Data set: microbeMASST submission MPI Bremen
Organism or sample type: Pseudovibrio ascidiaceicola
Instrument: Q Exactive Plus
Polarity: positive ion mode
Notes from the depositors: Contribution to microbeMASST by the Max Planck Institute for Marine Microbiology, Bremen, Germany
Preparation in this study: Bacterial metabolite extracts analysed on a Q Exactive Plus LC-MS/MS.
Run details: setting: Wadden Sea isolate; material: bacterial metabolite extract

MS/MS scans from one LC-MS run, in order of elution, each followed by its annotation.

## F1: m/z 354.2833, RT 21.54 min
>50%:
103.0753 [C5H11O2+]
20-50%:
59.0497 [C3H7O+]
5-20%:
57.0704 [C4H9+], 69.0702 [C5H9+], 81.0702 [C6H9+], 83.0857 [C6H11+], 87.0442 [C4H7O2+], 95.0856 [C7H11+], 97.1013 [C7H13+], 117.0909 [C6H13O2+], 255.0996, 308.8978
<5%:
55.0547 [C4H7+], 67.0545, 71.0859, 98.1047, 101.0958, 109.1013, 119.0698 [C5H11O3+], 121.1009, 163.1323 [C8H19O3+]
ID: C17H40NO6+; most likely C17H36O6 as [M+NH4]+. No structure assigned. Likely class: Organooxygen compounds. Confidence 0.90.
Possible structures for C17H36O6 [M+NH4]+ (probability): CCCCOCCOCCOCOCCOCCOCCCC 0.33; none of these 0.67

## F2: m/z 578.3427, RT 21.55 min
>50%:
81.0700 [C6H9+], 184.0725 [C5H15NO4P+], 437.3240 [C26H45O5+]
5-20%:
83.0856 [C6H11+], 97.1011 [C7H13+], 99.0803 [C6H11O+], 121.1008 [C9H13+], 123.1167 [C9H15+], 127.0750 [C7H11O2+], 135.1161 [C10H15+], 145.0853 [C7H13O3+], 237.2200 [C16H29O+]
<5%:
57.0704, 67.0545 [C5H7+], 69.0702, 95.0856, 109.0649, 109.1010 [C8H13+], 137.1321, 219.2104 [C16H27+], 280.2620, 311.2577
ID: Composition C28H53NO9P+; not identified further. Likely class: Glycerophospholipids. Confidence 0.94.

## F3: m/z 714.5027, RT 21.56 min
>50%:
184.0725 [C5H15NO4P+], 313.2718 [C19H37O3+]
20-50%:
57.0704 [C4H9+], 71.0859 [C5H11+], 81.0701 [C6H9+], 93.0701 [C7H9+], 95.0856 [C7H11+], 177.1631 [C13H21+], 573.4839
5-20%:
67.0546 [C5H7+], 69.0703 [C5H9+], 79.0544 [C6H7+], 83.0857 [C6H11+], 85.1012 [C6H13+], 91.0544 [C7H7+], 97.1014 [C7H13+], 107.0855 [C8H11+], 109.1013 [C8H13+], 121.1010 [C9H13+], 239.2366 [C16H31O+], 243.2106 [C18H27+], 304.2626 [C20H34NO+]
ID: Composition C39H73NO8P+; not identified further. Likely class: Glycerophospholipids. Confidence 0.99.

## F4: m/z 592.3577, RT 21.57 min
>50%:
95.0855 [C7H11+], 451.3399 [C27H47O5+]
20-50%:
184.0725 [C5H15NO4P+]
5-20%:
67.0546 [C5H7+], 81.0701 [C6H9+], 83.0856 [C6H11+], 97.1011 [C7H13+], 121.1010 [C9H13+], 135.1162 [C10H15+], 141.0903 [C8H13O2+], 159.1008 [C8H15O3+], 237.2203 [C16H29O+]
<5%:
69.0702 [C5H9+], 109.1008, 123.0801, 137.1319, 166.1215, 184.1323, 215.1263, 219.2093 [C16H27+], 311.2576 [C19H35O3+], 338.1342
ID: Composition C29H55NO9P+; not identified further. Likely class: Glycerophospholipids. Confidence 0.96.

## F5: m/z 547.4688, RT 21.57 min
>50%:
67.0546 [C5H7+], 69.0702 [C5H9+], 81.0700 [C6H9+], 83.0857 [C6H11+], 95.0855 [C7H11+], 97.1011 [C7H13+], 121.1008 [C9H13+], 135.1162 [C10H15+]
20-50%:
55.0548 [C4H7+], 57.0704 [C4H9+], 93.0699 [C7H9+], 107.0854 [C8H11+], 109.1010 [C8H13+], 123.1164 [C9H15+], 137.1318 [C10H17+], 149.1317 [C11H17+], 237.2201 [C16H29O+], 547.4696 [C35H63O4+ precursor]
5-20%:
79.0544 [C6H7+], 111.1166 [C8H15+], 139.1111 [C9H15O+], 219.2097 [C16H27+]
ID: Composition C35H63O4+; not identified further. Confidence 0.99.

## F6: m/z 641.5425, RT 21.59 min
>50%:
115.0864 [C5H11N2O+]
20-50%:
70.0654 [C4H8N+], 351.2987 [C21H39N2O2+]
5-20%:
116.0704 [C5H10NO2+], 237.2204 [C16H29O+], 333.2891 [C21H37N2O+], 352.2814, 369.3095 [C21H41N2O3+]
<5%:
133.0967, 141.0651, 159.0758, 466.3575
ID: C37H73N2O6+; most likely C37H72N2O6 as [M+H]+. No structure assigned. Likely class: Carboxylic acids and derivatives. Confidence 0.95.
Possible structures for C37H72N2O6 [M+H]+ (probability): CCCCCCCCCCCCCC(O)CC(=O)OC(CCCCCCCCCCCCC)CC(=O)NC(CCCN)C(=O)O (in silico) 0.12; CC(C)CCCCCCCCCCC(O)CC(=O)OC(CCCCCCCCCCC(C)C)CC(=O)NC(CCCN)C(=O)O (in silico) 0.05; none of these 0.83

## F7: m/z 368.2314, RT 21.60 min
>50%:
368.2318 [C22H30N3O2+ precursor]
20-50%:
161.0700 [C9H9N2O+], 241.1201 [C14H15N3O+•], 269.1149 [C15H15N3O2+•], 325.2137 [C20H27N3O+•], 336.2040
5-20%:
101.0597 [C5H9O2+], 310.1903 [C19H24N3O+], 353.2083 [C21H27N3O2+•]
<5%:
58.0600, 59.0497 [C3H7O+], 74.0967 [C4H12N+], 226.0966 [C13H12N3O+], 350.2219 [C22H28N3O+], 351.2054 [C22H27N2O2+]
ID: C22H30N3O2+; most likely C22H29N3O2 as [M+H]+. No structure assigned. Confidence 0.93.
Possible structures for C22H29N3O2 [M+H]+ (probability): CCCCCCCc1c(C)[nH]c(C=C2N=C(c3ccc[nH]3)C=C2O)c1OC (in silico) 0.14; CCCCCCCc1c(C)[nH]c(C=C2N=C(c3ccc[nH]3)C=C2OC)c1O (in silico) 0.03; none of these 0.83

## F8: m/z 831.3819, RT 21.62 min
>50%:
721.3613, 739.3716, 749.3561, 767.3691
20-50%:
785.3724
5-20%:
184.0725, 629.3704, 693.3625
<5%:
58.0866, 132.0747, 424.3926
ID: No annotation.

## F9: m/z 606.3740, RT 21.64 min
>50%:
465.3557 [C28H49O5+]
20-50%:
109.1010 [C8H13+], 173.1166 [C9H17O3+]
5-20%:
67.0546 [C5H7+], 81.0701 [C6H9+], 83.0857 [C6H11+], 95.0856 [C7H11+], 97.1012 [C7H13+], 121.1008 [C9H13+], 135.1163 [C10H15+], 155.1058 [C9H15O2+], 180.1375 [C11H18NO+], 184.0726 [C5H15NO4P+], 237.2205 [C16H29O+], 352.1507 [C14H27NO7P+]
<5%:
69.0702 [C5H9+], 123.1165 [C9H15+], 149.1320, 198.1476, 219.2105 [C16H27+], 229.1431, 311.2568 [C19H35O3+]
ID: Composition C30H57NO9P+; not identified further. Likely class: Glycerophospholipids. Confidence 0.97.

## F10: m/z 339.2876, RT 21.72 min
>50%:
339.2881 [C21H39O3+ precursor]
20-50%:
69.0702 [C5H9+], 81.0701 [C6H9+], 83.0857 [C6H11+], 95.0855 [C7H11+], 97.1011 [C7H13+], 109.1009 [C8H13+]
5-20%:
55.0547 [C4H7+], 57.0340 [C3H5O+], 57.0704 [C4H9+], 67.0546 [C5H7+], 71.0859 [C5H11+], 85.1013 [C6H13+], 93.0699 [C7H9+], 107.0853 [C8H11+], 111.1168 [C8H15+], 121.1008 [C9H13+], 123.1164 [C9H15+], 135.1162 [C10H15+], 149.1321 [C11H17+], 293.1249
<5%:
173.0102
ID: Composition C21H39O3+; not identified further. Confidence 1.00.

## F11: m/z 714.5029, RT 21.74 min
>50%:
184.0725 [C5H15NO4P+], 313.2721 [C19H37O3+]
20-50%:
57.0704 [C4H9+], 71.0859 [C5H11+], 81.0700 [C6H9+], 93.0697 [C7H9+], 95.0855 [C7H11+], 121.0281 [C7H5O2+], 573.4843 [C37H65O4+]
5-20%:
67.0544 [C5H7+], 69.0701 [C5H9+], 79.0544 [C6H7+], 83.0856 [C6H11+], 85.1012 [C6H13+], 107.0852 [C8H11+], 109.1010 [C8H13+], 121.1008 [C9H13+], 123.1164 [C9H15+], 177.1629 [C13H21+], 239.2348, 304.2621 [C20H34NO+], 367.2804
ID: Composition C39H73NO8P+; not identified further. Likely class: Glycerophospholipids. Confidence 0.99.

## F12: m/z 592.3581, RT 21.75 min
>50%:
95.0855 [C7H11+], 451.3397 [C27H47O5+]
20-50%:
184.0725 [C5H15NO4P+]
5-20%:
67.0547 [C5H7+], 69.0701 [C5H9+], 81.0700 [C6H9+], 83.0857 [C6H11+], 97.1010 [C7H13+], 121.1008 [C9H13+], 123.1165 [C9H15+], 135.1164 [C10H15+], 141.0902 [C8H13O2+], 159.1010 [C8H15O3+], 215.1266 [C11H19O4+], 219.2094 [C16H27+], 237.2197, 311.2565 [C19H35O3+]
<5%:
109.1010 [C8H13+], 137.1320 [C10H17+], 184.1319 [C10H18NO2+], 338.1346, 489.2270
ID: Composition C29H55NO9P+; not identified further. Likely class: Glycerophospholipids. Confidence 0.96.

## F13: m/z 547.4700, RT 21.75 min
>50%:
67.0546 [C5H7+], 69.0703 [C5H9+], 81.0701 [C6H9+], 83.0857 [C6H11+], 95.0855 [C7H11+], 97.1011 [C7H13+], 121.1008 [C9H13+], 135.1162 [C10H15+]
20-50%:
55.0548 [C4H7+], 57.0704 [C4H9+], 93.0699 [C7H9+], 107.0854 [C8H11+], 109.1010 [C8H13+], 123.1165 [C9H15+], 137.1319 [C10H17+], 149.1319 [C11H17+], 237.2201 [C16H29O+], 547.4697 [C35H63O4+ precursor]
5-20%:
79.0545 [C6H7+], 111.1166 [C8H15+], 139.1109 [C9H15O+], 219.2096 [C16H27+]
ID: Composition C35H63O4+; not identified further. Likely class: Glycerolipids. Confidence 0.99.

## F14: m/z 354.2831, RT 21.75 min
>50%:
103.0753 [C5H11O2+]
20-50%:
59.0497 [C3H7O+]
5-20%:
69.0702 [C5H9+], 81.0700 [C6H9+], 83.0856 [C6H11+], 87.0441 [C4H7O2+], 95.0855 [C7H11+], 97.1012 [C7H13+], 109.1010 [C8H13+], 308.8982
<5%:
55.0546, 57.0339, 57.0703, 67.0547, 85.1016, 101.0959, 117.0909, 119.0703, 147.0542, 163.1326, 255.0988, 336.2871
ID: C17H40NO6+; most likely C17H36O6 as [M+NH4]+. No structure assigned. Likely class: Organooxygen compounds. Confidence 0.90.
Possible structures for C17H36O6 [M+NH4]+ (probability): CCCCOCCOCCOCOCCOCCOCCCC 0.32; none of these 0.68

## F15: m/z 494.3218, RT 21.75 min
>50%:
58.0656 [C3H8N+], 155.0096 [C3H8O5P+], 339.2878 [C21H39O3+], 340.2907
20-50%:
83.0857 [C6H11+], 95.0855 [C7H11+], 494.3181 [C24H49NO7P+ precursor]
5-20%:
57.0703 [C4H9+], 67.0545 [C5H7+], 69.0701 [C5H9+], 76.0757 [C3H10NO+], 81.0699 [C6H9+], 96.0886, 97.1011 [C7H13+], 98.9842 [H4O4P+], 109.1009 [C8H13+], 135.1159 [C10H15+], 136.9994 [C3H6O4P+], 156.0130, 184.0727 [C5H15NO4P+], 353.3015
<5%:
123.1164 [C9H15+]
ID: Composition C24H49NO7P+; not identified further. Likely class: Glycerophospholipids. Confidence 0.96.

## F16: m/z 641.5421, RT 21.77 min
>50%:
115.0863 [C5H11N2O+]
20-50%:
70.0655 [C4H8N+], 351.2987 [C21H39N2O2+]
5-20%:
116.0704 [C5H10NO2+], 333.2879, 352.2834 [C21H38NO3+], 369.3092 [C21H41N2O3+]
<5%:
67.0276, 133.0968, 141.0654, 159.0759, 237.2193, 466.3597
ID: C37H73N2O6+; most likely C37H72N2O6 as [M+H]+. No structure assigned. Likely class: Carboxylic acids and derivatives. Confidence 0.95.
Possible structures for C37H72N2O6 [M+H]+ (probability): CCCCCCCCCCCCCC(O)CC(=O)OC(CCCCCCCCCCCCC)CC(=O)NC(CCCN)C(=O)O (in silico) 0.12; CC(C)CCCCCCCCCCC(O)CC(=O)OC(CCCCCCCCCCC(C)C)CC(=O)NC(CCCN)C(=O)O (in silico) 0.05; none of these 0.83

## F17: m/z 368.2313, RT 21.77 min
>50%:
368.2318 [C22H30N3O2+ precursor]
20-50%:
161.0703 [C9H9N2O+], 241.1198 [C14H15N3O+•], 269.1152 [C15H15N3O2+•], 325.2132 [C20H27N3O+•], 336.2062 [C21H26N3O+], 353.2079 [C21H27N3O2+•]
5-20%:
310.1892, 351.2060 [C22H27N2O2+]
<5%:
101.0594 [C5H9O2+], 161.0910, 226.0965 [C13H12N3O+], 350.2206 [C22H28N3O+]
ID: C22H30N3O2+; most likely C22H29N3O2 as [M+H]+. No structure assigned. Confidence 0.93.
Possible structures for C22H29N3O2 [M+H]+ (probability): CCCCCCCc1c(C)[nH]c(C=C2N=C(c3ccc[nH]3)C=C2O)c1OC (in silico) 0.14; CCCCCCCc1c(C)[nH]c(C=C2N=C(c3ccc[nH]3)C=C2OC)c1O (in silico) 0.03; none of these 0.83

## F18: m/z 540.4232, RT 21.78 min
>50%:
340.3193 [C21H42NO2+]
20-50%:
123.1164 [C9H15+]
5-20%:
283.2614, 540.4233 [C31H58NO6+ precursor]
<5%:
81.0700, 102.0913 [C5H12NO+], 104.0706 [C4H10NO2+], 300.2882, 366.3344
ID: C31H58NO6+; most likely C31H57NO6 as [M+H]+. No structure assigned. Confidence 0.92.
Possible structures for C31H57NO6 [M+H]+ (probability): CCCCCCCCCCCCCCCC(=O)OCCN1C(C)(C)CC(OC(=O)CCC(=O)O)CC1(C)C (in silico) 0.22; none of these 0.78

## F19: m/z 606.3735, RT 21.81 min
>50%:
465.3555 [C28H49O5+]
20-50%:
109.1010 [C8H13+], 173.1165 [C9H17O3+]
5-20%:
67.0546 [C5H7+], 69.0702 [C5H9+], 81.0701 [C6H9+], 83.0857 [C6H11+], 95.0856 [C7H11+], 97.1012 [C7H13+], 121.1008 [C9H13+], 135.1162 [C10H15+], 155.1059 [C9H15O2+], 180.1376 [C11H18NO+], 184.0725 [C5H15NO4P+], 237.2202 [C16H29O+], 311.2565 [C19H35O3+], 352.1506 [C14H27NO7P+]
<5%:
119.0853 [C9H11+], 123.1164 [C9H15+], 198.1478 [C11H20NO2+], 219.2091, 229.1424 [C12H21O4+]
ID: Composition C30H57NO9P+; not identified further. Confidence 0.97.

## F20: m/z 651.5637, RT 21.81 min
>50%:
115.0863 [C5H11N2O+]
20-50%:
70.0654 [C4H8N+]
5-20%:
116.0704 [C5H10NO2+], 184.0726 [C9H12O4+•], 351.2992 [C21H39N2O2+], 377.3145 [C23H41N2O2+], 378.2992 [C23H40NO3+], 395.3260 [C23H43N2O3+]
<5%:
133.0969, 141.0654, 237.2211, 263.2370, 333.2885 [C21H37N2O+], 352.2830, 359.3053, 369.3091
ID: C39H75N2O5+; most likely C39H74N2O5 as [M+H]+. No structure assigned. Confidence 0.90.
Possible structures for C39H74N2O5 [M+H]+ (probability): CCCCCCC=CCCCCCCCC(CC(=O)NC(CCCN)C(=O)O)OC(=O)CCCCCCCCCCCCCCC (in silico) 0.13; CCCCCCCCC=CC(CCCCCCC(=O)NC(CCCN)C(=O)O)OC(=O)CCCCCCCCCCCCCCC 0.06; none of these 0.81
